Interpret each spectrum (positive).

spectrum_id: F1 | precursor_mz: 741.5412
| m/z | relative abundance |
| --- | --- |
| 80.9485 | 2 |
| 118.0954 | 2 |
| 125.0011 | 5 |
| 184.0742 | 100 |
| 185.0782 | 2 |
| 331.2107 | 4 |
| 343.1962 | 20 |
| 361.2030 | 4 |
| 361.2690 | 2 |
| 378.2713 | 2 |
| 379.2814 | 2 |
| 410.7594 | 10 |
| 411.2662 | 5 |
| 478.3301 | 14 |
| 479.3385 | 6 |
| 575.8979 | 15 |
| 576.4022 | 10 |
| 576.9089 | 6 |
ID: No confident match or formula. Retention 9.4 min.

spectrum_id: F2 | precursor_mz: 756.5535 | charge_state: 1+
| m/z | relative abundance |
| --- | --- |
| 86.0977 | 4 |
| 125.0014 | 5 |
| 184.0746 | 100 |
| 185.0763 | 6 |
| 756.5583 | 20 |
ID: Level 3: PC 34:3 | C42H78NO8P | [M+H]+. Retention 9.7 min.
Peaks:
- m/z 184.0746 C12H10NO+
- m/z 756.5583 C42H79NO8P+ precursor

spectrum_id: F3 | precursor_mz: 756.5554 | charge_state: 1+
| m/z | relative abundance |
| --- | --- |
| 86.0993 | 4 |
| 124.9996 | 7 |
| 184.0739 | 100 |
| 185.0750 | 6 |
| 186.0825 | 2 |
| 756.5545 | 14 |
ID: Lipid: PC 34:3 (C42H78NO8P, [M+H]+). Only the total of carbons and double bonds is known. Retention 9.7 min.
Peaks:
- m/z 124.9996 C2H6O4P+
- m/z 184.0739 C5H15NO4P+
- m/z 756.5545 C42H79NO8P+ precursor

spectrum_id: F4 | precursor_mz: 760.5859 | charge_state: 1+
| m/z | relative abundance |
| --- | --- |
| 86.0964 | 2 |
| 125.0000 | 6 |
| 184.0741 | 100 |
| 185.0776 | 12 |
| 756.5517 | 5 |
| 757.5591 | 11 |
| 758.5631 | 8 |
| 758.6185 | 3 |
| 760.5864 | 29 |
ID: [M+H]+ of PC 34:1, C42H82NO8P (rule-based lipid annotation). Sum composition; the individual chains are not resolved. Retention 9.7 min.
Peaks:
- m/z 125.0000 C2H6O4P+
- m/z 184.0741 C5H15NO4P+
- m/z 760.5864 C42H83NO8P+ precursor

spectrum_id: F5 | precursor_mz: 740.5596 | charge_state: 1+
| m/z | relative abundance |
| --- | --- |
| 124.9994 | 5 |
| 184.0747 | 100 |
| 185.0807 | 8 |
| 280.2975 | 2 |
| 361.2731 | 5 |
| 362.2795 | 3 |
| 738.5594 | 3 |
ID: Lipid: PC O-34:4 (C42H78NO7P, [M+H]+). Retention 9.7 min.
Peaks:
- m/z 124.9994 C2H6O4P+
- m/z 184.0747 C12H10NO+
- m/z 361.2731 C23H37O3+

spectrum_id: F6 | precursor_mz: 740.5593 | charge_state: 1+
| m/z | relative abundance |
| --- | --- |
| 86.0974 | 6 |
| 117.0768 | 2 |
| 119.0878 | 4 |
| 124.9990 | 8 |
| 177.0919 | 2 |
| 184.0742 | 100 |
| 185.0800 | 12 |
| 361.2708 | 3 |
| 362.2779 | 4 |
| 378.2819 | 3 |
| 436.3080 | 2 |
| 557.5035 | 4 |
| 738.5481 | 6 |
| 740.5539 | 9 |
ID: Lipid: PC O-34:4 (C42H78NO7P, [M+H]+). Sum composition; the individual chains are not resolved. Retention 9.8 min.
Peaks:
- m/z 124.9990 C2H6O4P+
- m/z 184.0742 C5H15NO4P+

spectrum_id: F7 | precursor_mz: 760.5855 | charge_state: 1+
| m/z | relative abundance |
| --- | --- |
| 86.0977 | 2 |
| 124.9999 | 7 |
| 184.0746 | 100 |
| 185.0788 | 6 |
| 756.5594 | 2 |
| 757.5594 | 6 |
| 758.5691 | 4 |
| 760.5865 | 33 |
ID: Fragments are those of a phosphatidylcholine. Mass fits PC 34:1, C42H82NO8P, as [M+H]+. Retention 9.9 min.
Peaks:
- m/z 124.9999 C2H6O4P+
- m/z 760.5865 C42H83NO8P+ precursor

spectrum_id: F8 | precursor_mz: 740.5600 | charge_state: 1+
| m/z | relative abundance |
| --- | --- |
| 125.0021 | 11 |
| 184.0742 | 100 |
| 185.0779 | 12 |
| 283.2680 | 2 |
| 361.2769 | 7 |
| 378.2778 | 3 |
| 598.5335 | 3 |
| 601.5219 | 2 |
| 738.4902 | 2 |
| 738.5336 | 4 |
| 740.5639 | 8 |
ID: [M+H]+ of PC O-34:4, C42H78NO7P (rule-based lipid annotation). Sum composition; the individual chains are not resolved. Retention 9.9 min.
Peaks:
- m/z 184.0742 C5H15NO4P+
- m/z 740.5639 C42H79NO7P+ precursor

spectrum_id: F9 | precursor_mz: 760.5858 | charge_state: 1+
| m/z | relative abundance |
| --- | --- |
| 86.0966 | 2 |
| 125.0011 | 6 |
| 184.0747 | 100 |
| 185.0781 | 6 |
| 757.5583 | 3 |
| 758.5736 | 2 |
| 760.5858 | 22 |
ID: [M+H]+ of PC 34:1, C42H82NO8P (rule-based lipid annotation). Retention 10.0 min.
Peaks:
- m/z 184.0747 C12H10NO+
- m/z 760.5858 C42H83NO8P+ precursor

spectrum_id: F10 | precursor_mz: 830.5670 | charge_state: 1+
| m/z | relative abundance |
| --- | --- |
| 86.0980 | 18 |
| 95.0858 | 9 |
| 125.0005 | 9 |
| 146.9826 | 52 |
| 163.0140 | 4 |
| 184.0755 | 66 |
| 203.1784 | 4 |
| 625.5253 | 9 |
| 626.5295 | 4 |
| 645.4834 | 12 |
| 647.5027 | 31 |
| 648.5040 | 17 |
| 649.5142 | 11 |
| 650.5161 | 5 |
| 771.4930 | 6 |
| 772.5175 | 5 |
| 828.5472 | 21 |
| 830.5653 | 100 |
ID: Composition C46H82NNaO8P+; not identified further. Retention 10.1 min.
Peaks:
- m/z 95.0858 C7H11+
- m/z 146.9826 C2H5NaO4P+
- m/z 163.0140 C3H9NaO4P+
- m/z 184.0755 C12H10NO+
- m/z 203.1784 C15H23+
- m/z 771.4930 C43H73NaO8P+ (loss of C3H9N)
- m/z 830.5653 C46H82NNaO8P+ precursor

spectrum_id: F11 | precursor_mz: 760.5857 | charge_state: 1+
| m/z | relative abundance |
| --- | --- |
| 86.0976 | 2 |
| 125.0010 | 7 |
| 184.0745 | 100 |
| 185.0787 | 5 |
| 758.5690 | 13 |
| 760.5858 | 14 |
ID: [M+H]+ of PC 34:1, C42H82NO8P (rule-based lipid annotation). Only the total of carbons and double bonds is known. Retention 10.2 min.

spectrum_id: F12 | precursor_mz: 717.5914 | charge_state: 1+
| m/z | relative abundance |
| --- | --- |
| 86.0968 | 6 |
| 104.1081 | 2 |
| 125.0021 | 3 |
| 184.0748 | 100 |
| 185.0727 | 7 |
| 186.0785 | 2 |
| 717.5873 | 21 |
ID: Fragments are those of a sphingomyelin. Mass fits SM 35:1;O2, C40H81N2O6P, as [M+H]+. Only the total of carbons and double bonds is known. Retention 10.2 min.
Peaks:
- m/z 86.0968 C5H12N+
- m/z 184.0748 C12H10NO+
- m/z 717.5873 C40H82N2O6P+ precursor

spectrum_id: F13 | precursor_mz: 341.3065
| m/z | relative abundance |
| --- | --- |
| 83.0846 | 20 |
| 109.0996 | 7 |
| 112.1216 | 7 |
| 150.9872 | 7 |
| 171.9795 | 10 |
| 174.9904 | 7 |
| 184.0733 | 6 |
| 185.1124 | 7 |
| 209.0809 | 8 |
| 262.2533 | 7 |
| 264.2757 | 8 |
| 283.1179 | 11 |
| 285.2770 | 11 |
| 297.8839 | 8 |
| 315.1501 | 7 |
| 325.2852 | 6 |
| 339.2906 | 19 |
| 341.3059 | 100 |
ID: Unknown. Retention 10.2 min.

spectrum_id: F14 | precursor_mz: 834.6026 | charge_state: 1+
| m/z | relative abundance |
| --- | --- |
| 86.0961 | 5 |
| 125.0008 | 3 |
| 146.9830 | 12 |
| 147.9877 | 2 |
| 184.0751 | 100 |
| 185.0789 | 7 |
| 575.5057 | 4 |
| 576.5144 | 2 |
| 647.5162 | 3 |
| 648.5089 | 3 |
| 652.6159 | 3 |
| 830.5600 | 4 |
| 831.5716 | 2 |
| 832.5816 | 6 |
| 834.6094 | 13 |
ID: [M+H]+ of PC 40:6, C48H84NO8P. Retention 11.2 min.
Peaks:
- m/z 86.0961 C5H12N+
- m/z 184.0751 C12H10NO+
- m/z 834.6094 C48H85NO8P+ precursor

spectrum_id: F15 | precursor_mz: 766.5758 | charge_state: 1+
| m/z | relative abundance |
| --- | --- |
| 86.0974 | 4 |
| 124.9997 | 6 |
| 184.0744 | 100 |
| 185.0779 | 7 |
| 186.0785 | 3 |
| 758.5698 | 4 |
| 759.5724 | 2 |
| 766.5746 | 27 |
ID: [M+H]+ of PC O-36:5, C44H80NO7P (rule-based lipid annotation). Only the total of carbons and double bonds is known. Retention 11.2 min.
Peaks:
- m/z 124.9997 C2H6O4P+
- m/z 766.5746 C44H81NO7P+ precursor

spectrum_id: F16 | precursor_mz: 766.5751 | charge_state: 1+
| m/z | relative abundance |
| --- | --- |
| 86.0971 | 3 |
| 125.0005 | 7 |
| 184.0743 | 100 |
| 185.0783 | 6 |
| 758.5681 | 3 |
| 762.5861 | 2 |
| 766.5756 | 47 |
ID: [M+H]+ of PC O-36:5, C44H80NO7P (rule-based lipid annotation). Retention 11.3 min.
Peaks:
- m/z 125.0005 C2H6O4P+
- m/z 766.5756 C44H81NO7P+ precursor

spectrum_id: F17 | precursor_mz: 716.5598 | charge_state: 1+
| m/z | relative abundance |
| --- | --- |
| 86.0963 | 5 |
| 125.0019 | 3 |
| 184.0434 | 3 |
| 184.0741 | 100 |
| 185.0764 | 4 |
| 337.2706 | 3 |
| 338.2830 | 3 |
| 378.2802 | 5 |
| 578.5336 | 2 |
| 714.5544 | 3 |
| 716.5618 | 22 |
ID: ether phosphatidylcholine; PC O-32:2; C40H78NO7P; [M+H]+. Retention 11.7 min.
Peaks:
- m/z 86.0963 C5H12N+
- m/z 184.0741 C5H15NO4P+
- m/z 378.2802 C26H36NO+
- m/z 716.5618 C40H79NO7P+ precursor

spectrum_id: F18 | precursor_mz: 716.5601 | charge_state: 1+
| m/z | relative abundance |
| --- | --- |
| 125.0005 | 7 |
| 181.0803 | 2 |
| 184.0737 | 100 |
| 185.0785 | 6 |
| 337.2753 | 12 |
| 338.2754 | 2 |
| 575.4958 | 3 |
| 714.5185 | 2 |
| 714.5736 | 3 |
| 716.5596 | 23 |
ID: ether phosphatidylcholine; PC O-32:2; C40H78NO7P; [M+H]+. Retention 11.7 min.
Peaks:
- m/z 125.0005 C2H6O4P+
- m/z 184.0737 C5H15NO4P+
- m/z 337.2753 C21H37O3+
- m/z 716.5596 C40H79NO7P+ precursor

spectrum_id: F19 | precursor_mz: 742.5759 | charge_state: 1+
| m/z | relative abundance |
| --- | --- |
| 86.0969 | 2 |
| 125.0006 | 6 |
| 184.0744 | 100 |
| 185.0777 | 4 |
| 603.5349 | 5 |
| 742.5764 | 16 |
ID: Lipid: PC O-34:3 (C42H80NO7P, [M+H]+). Retention 12.1 min.
Peaks:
- m/z 125.0006 C2H6O4P+
- m/z 603.5349 C39H71O4+
- m/z 742.5764 C42H81NO7P+ precursor

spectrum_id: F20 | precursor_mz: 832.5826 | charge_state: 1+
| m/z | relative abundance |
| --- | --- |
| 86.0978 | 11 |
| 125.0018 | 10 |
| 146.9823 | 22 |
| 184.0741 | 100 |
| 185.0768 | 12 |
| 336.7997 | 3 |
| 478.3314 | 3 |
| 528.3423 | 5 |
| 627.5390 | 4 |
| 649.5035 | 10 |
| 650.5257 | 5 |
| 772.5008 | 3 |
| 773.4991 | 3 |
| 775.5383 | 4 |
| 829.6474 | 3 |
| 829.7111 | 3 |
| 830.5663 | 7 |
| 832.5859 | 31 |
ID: Ion C48H83NO8P+, likely [M+H]+ of C48H82NO8P; structure open. Class: Glycerophospholipids. Retention 12.1 min.
Peaks:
- m/z 184.0741 C5H15NO4P+
- m/z 528.3423 C28H51NO6P+
- m/z 650.5257 C39H73NO4P+
- m/z 832.5859 C48H83NO8P+ precursor

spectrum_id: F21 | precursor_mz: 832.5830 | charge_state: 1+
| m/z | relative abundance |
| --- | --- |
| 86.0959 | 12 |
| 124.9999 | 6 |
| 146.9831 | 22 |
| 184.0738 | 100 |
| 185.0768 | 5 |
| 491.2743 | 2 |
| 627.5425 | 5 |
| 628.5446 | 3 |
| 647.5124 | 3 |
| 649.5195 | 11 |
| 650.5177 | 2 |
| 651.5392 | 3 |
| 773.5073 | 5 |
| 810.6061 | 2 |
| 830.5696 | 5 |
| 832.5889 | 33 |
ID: Ion C48H83NO8P+, likely [M+H]+ of C48H82NO8P; structure open. Retention 12.1 min.
Peaks:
- m/z 86.0959 C5H12N+
- m/z 124.9999 C2H6O4P+
- m/z 184.0738 C5H15NO4P+
- m/z 773.5073 C45H74O8P+ (loss of C3H9N)
- m/z 832.5889 C48H83NO8P+ precursor

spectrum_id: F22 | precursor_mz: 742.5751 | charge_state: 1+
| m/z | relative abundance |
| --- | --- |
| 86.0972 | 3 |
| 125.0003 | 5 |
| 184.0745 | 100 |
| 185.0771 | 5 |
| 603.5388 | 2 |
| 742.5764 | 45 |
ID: [M+H]+ of PC O-34:3, C42H80NO7P (rule-based lipid annotation). Sum composition; the individual chains are not resolved. Retention 12.2 min.
Peaks:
- m/z 125.0003 C2H6O4P+
- m/z 742.5764 C42H81NO7P+ precursor

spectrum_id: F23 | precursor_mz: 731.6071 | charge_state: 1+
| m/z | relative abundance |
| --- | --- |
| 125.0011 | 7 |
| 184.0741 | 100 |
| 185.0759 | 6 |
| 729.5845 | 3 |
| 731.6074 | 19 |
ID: [M+H]+ of SM 36:1;O2, C41H83N2O6P (rule-based lipid annotation). Sum composition; the individual chains are not resolved. Retention 12.2 min.
Peaks:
- m/z 184.0741 C5H15NO4P+
- m/z 731.6074 C41H84N2O6P+ precursor

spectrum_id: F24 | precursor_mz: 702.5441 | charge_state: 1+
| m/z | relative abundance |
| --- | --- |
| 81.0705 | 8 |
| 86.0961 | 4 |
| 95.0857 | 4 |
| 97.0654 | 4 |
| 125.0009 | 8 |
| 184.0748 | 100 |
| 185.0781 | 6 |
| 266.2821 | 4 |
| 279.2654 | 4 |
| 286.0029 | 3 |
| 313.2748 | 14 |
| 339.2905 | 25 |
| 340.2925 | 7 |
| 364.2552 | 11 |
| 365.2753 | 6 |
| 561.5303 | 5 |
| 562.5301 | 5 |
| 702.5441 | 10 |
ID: Composition C39H77NO7P+; not identified further. Class: Glycerophospholipids. Retention 12.3 min.
Peaks:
- m/z 81.0705 C6H9+
- m/z 95.0857 C7H11+
- m/z 184.0748 C12H10NO+
- m/z 313.2748 C19H37O3+
- m/z 339.2905 C21H39O3+
- m/z 562.5301 C33H73NO3P+
- m/z 702.5441 C39H77NO7P+ precursor

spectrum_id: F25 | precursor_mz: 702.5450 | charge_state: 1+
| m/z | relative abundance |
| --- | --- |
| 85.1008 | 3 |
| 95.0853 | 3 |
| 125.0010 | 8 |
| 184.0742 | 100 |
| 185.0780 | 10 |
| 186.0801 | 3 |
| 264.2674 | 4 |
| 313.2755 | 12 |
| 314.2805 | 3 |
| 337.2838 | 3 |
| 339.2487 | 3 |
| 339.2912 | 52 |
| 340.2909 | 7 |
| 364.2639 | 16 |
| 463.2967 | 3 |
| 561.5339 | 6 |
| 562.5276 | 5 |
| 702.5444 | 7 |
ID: Composition C39H77NO7P+; not identified further. Class: Glycerophospholipids. Retention 12.3 min.
Peaks:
- m/z 184.0742 C5H15NO4P+
- m/z 313.2755 C22H35N+•
- m/z 364.2639 C25H34NO+
- m/z 561.5339 C34H74O3P+
- m/z 702.5444 C39H77NO7P+ precursor

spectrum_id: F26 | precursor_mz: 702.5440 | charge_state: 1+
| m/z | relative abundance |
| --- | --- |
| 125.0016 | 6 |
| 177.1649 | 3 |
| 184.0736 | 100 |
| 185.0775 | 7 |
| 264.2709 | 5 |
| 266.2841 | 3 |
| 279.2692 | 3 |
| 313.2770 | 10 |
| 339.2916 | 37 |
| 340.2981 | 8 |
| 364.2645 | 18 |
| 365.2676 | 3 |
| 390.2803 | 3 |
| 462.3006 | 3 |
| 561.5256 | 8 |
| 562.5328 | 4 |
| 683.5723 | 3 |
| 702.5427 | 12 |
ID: Composition C39H77NO7P+; not identified further. Class: Glycerophospholipids. Retention 12.3 min.
Peaks:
- m/z 184.0736 C5H15NO4P+
- m/z 339.2916 C24H37N+•
- m/z 340.2981 C24H38N+
- m/z 364.2645 C25H34NO+
- m/z 561.5256 C37H69O3+
- m/z 702.5427 C39H77NO7P+ precursor

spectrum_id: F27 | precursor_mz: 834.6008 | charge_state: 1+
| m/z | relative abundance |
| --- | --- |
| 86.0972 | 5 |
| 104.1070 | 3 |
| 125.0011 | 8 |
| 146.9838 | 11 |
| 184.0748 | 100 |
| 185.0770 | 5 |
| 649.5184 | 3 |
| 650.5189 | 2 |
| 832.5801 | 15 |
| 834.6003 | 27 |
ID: [M+H]+ of PC 40:6, C48H84NO8P. Retention 12.4 min.
Peaks:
- m/z 86.0972 C5H12N+
- m/z 146.9838 C4H4O4P+
- m/z 184.0748 C12H10NO+
- m/z 834.6003 C48H85NO8P+ precursor

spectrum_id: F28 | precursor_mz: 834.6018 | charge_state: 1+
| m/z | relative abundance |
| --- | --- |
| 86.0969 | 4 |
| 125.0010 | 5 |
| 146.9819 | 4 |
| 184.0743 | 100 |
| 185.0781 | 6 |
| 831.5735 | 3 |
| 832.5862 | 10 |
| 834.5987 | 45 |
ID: [M+H]+ of PC 40:6, C48H84NO8P. Retention 12.4 min.
Peaks:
- m/z 184.0743 C5H15NO4P+
- m/z 834.5987 C48H85NO8P+ precursor

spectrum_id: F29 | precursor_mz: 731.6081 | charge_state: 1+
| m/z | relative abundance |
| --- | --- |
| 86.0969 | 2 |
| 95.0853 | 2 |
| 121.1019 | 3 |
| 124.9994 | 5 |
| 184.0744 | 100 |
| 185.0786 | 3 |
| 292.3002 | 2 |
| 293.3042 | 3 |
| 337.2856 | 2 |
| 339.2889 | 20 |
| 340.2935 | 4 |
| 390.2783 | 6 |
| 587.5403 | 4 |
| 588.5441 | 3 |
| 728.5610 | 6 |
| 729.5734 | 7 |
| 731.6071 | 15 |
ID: sphingomyelin; SM 36:1;O2; C41H83N2O6P; [M+H]+. Only the total of carbons and double bonds is known. Retention 12.5 min.
Peaks:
- m/z 124.9994 C2H6O4P+
- m/z 339.2889 C21H39O3+
- m/z 731.6071 C41H84N2O6P+ precursor

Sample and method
Instrument: maXis 4G
Run type: blank
Title: Nobel twin study blood plasma
